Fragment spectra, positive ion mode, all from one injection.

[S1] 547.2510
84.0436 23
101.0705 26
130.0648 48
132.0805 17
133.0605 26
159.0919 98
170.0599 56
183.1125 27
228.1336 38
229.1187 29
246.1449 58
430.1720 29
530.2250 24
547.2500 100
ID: Likely formula C25H34N6O8 ([M+H]+, ion C25H35N6O8+). Class: Polypeptides. Estimated probability 0.99. RT 4.0 min.
Assigned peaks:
m/z 84.0436 C4H6NO+
m/z 101.0705 C4H9N2O+
m/z 130.0648 C9H8N+
m/z 132.0805 C9H10N+
m/z 133.0605 C4H9N2O3+
m/z 159.0919 C10H11N2+
m/z 170.0599 C11H8NO+
m/z 183.1125 C9H15N2O2+
m/z 228.1336 C10H18N3O3+
m/z 246.1449 C10H20N3O4+
m/z 430.1720 C20H24N5O6+
m/z 530.2250 C25H32N5O8+ (NH3 lost)
m/z 547.2500 C25H35N6O8+ (precursor)
Ranked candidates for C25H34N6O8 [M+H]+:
CC(C)C(NC(=O)C(CCC(N)=O)NC(=O)C(CC(=O)O)NC(=O)C(N)Cc1c[nH]c2ccccc12)C(=O)O (in silico): 22%
none of these: 78%

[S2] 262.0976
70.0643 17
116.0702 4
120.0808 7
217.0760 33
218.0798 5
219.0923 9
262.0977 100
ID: Likely formula C16H11N3O ([M+H]+, ion C16H12N3O+). Estimated probability 0.91. RT 4.4 min.
Assigned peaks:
m/z 217.0760 C15H9N2+ (CH3NO lost)
m/z 219.0923 C15H11N2+ (HNCO lost)
m/z 262.0977 C16H12N3O+ (precursor)
Ranked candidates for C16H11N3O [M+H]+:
10H-indolo[3,2-b]quinoline-11-carboxamide, NC(=O)c1c2ccccc2nc2c1[nH]c1ccccc12: 50%
O=C1NCc2c1c1c3ccccc3[nH]c1c1[nH]ccc21: 4%
2-indolo[1,2-b]indazol-11-ylideneacetamide, NC(=O)C=c1c2ccccc2n2nc3ccccc3c12: 3%
none of these: 43%

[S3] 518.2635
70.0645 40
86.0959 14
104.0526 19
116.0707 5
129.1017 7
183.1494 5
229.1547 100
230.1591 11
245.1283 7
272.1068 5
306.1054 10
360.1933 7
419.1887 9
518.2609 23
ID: Likely formula C22H39N5O7S ([M+H]+, ion C22H40N5O7S+). Estimated probability 0.96. RT 4.4 min.
Assigned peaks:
m/z 70.0645 C4H8N+
m/z 86.0959 C5H12N+
m/z 104.0526 C4H10NS+
m/z 116.0707 C5H10NO2+
m/z 129.1017 C6H13N2O+
m/z 183.1494 C10H19N2O+
m/z 229.1547 C11H21N2O3+
m/z 245.1283 C14H17N2O2+
m/z 306.1054 C9H16N5O7+
m/z 518.2609 C22H40N5O7S+ (precursor)

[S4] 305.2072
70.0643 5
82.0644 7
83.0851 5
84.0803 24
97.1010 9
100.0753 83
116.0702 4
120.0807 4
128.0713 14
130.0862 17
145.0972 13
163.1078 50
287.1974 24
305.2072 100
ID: Likely formula C14H28N2O5 ([M+H]+, ion C14H29N2O5+). Class: Carboxylic acids and derivatives. Estimated probability 0.99. RT 4.6 min.
Assigned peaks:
m/z 70.0643 C4H8N+
m/z 82.0644 C5H8N+
m/z 83.0851 C6H11+
m/z 84.0803 C5H10N+
m/z 97.1010 C7H13+
m/z 100.0753 C5H10NO+
m/z 116.0702 C5H10NO2+
m/z 128.0713 C6H10NO2+
m/z 130.0862 C6H12NO2+
m/z 145.0972 C6H13N2O2+
m/z 163.1078 C6H15N2O3+
m/z 287.1974 C14H27N2O4+ (H2O lost)
m/z 305.2072 C14H29N2O5+ (precursor)

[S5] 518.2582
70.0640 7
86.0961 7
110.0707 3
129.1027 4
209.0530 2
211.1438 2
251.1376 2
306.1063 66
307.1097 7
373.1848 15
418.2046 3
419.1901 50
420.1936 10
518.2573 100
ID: Likely formula C23H37N5O7 ([M+Na]+, ion C23H37N5NaO7+). Class: Polypeptides. Estimated probability 0.96. RT 4.8 min.
Assigned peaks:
m/z 86.0961 C5H12N+
m/z 110.0707 C5H8N3+
m/z 129.1027 C6H13N2O+
m/z 306.1063 C12H17N3NaO5+
m/z 373.1848 C17H26N4NaO4+
m/z 418.2046 C18H29N5NaO5+
m/z 419.1901 C18H28N4NaO6+ (C5H9NO lost)
m/z 518.2573 C23H37N5NaO7+ (precursor)
Ranked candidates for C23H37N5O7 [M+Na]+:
CCC(C)C(NC(=O)C1CCCN1C(=O)CNC(=O)C1CCC(=O)N1)C(=O)NC(C(=O)O)C(C)C (in silico): 15%
CC(C)CC(NC(=O)C1CCCN1C(=O)CNC(=O)C1CCC(=O)N1)C(=O)NC(C(=O)O)C(C)C (in silico): 7%
none of these: 78%

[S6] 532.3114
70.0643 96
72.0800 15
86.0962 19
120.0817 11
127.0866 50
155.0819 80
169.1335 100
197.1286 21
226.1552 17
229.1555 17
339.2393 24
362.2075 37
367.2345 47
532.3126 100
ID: Likely formula C27H41N5O6 ([M+H]+, ion C27H42N5O6+). Class: Polypeptides. Estimated probability 0.99. RT 5.5 min.
Assigned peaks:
m/z 70.0643 C4H8N+
m/z 72.0800 C4H10N+
m/z 86.0962 C5H12N+
m/z 127.0866 C6H11N2O+
m/z 155.0819 C7H11N2O2+
m/z 169.1335 C9H17N2O+
m/z 197.1286 C10H17N2O2+
m/z 226.1552 C11H20N3O2+
m/z 229.1555 C11H21N2O3+
m/z 339.2393 C17H31N4O3+
m/z 362.2075 C19H28N3O4+
m/z 367.2345 C18H31N4O4+
m/z 532.3126 C27H42N5O6+ (precursor)

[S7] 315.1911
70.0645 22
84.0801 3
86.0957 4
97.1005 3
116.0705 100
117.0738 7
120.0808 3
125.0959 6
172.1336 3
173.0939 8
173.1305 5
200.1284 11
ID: Likely formula C15H26N2O5 ([M+H]+, ion C15H27N2O5+). Class: Carboxylic acids and derivatives. Estimated probability 0.95. RT 5.6 min.
Assigned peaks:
m/z 70.0645 C4H8N+
m/z 86.0957 C5H12N+
m/z 116.0705 C5H10NO2+
m/z 125.0959 C8H13O+
m/z 200.1284 C10H18NO3+
Ranked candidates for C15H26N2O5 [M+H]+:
CCCCCC(O)CC(=O)NCC(=O)N1CCCC1C(=O)O (in silico): 18%
none of these: 82%

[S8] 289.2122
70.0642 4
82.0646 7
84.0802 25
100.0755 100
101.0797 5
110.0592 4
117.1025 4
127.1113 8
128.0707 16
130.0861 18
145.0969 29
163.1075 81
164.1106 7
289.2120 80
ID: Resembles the [M+H]+ spectrum of Lys-C8:0 (CCCCCCCC(=O)NC(CCCCN)C(=O)O, m/z 273.2173); the precursor differs by +O. So [M+H]+ of C14H28N2O4. Treat the relationship as a lead only. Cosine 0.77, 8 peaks. RT 6.1 min.
Assigned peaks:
m/z 84.0802 C5H10N+
m/z 100.0755 C5H10NO+
m/z 127.1113 C8H15O+
m/z 128.0707 C6H10NO2+
m/z 130.0861 C6H12NO2+
m/z 145.0969 C6H13N2O2+
m/z 163.1075 C6H15N2O3+
m/z 289.2120 C14H29N2O4+ (precursor)

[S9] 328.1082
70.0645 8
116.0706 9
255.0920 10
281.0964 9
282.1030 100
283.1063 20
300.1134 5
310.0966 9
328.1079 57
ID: Likely formula C20H13N3O2 ([M+H]+, ion C20H14N3O2+). Estimated probability 0.97. RT 6.5 min.
Assigned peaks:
m/z 255.0920 C18H11N2+ (C2H3NO2 lost)
m/z 282.1030 C19H12N3+ (CH2O2 lost)
m/z 300.1134 C19H14N3O+ (CO lost)
m/z 310.0966 C20H12N3O+ (H2O lost)
m/z 328.1079 C20H14N3O2+ (precursor)
Ranked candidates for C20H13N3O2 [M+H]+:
1-(1H-indol-3-yl)-9H-pyrido[3,4-b]indole-3-carboxylic acid, O=C(O)c1cc2c([nH]c3ccccc32)c(-c2c[nH]c3ccccc23)n1: 45%
Bisindolylmaleimide, O=C1N=C(O)C(c2c[nH]c3ccccc23)=C1c1c[nH]c2ccccc12: 7%
5,8-diphenylpyrido[3,4-d]pyridazine-7-carboxylic acid, O=C(O)c1nc(-c2ccccc2)c2cnncc2c1-c1ccccc1: 5%
O=C1NC(O)c2c1c1c3ccccc3[nH]c1c1[nH]c3ccccc3c21: 3%
none of these: 40%

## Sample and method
Source: Burkholderia
Mass spectrometer: impact
Time: 48 h
Extract: solid-phase extraction
Strain: Burkholderia dolosa AU0645
Medium: LB
Data set: Burkholderia trimethoprim LB
Keywords: Burkholderia, Trimethoprim
MassIVE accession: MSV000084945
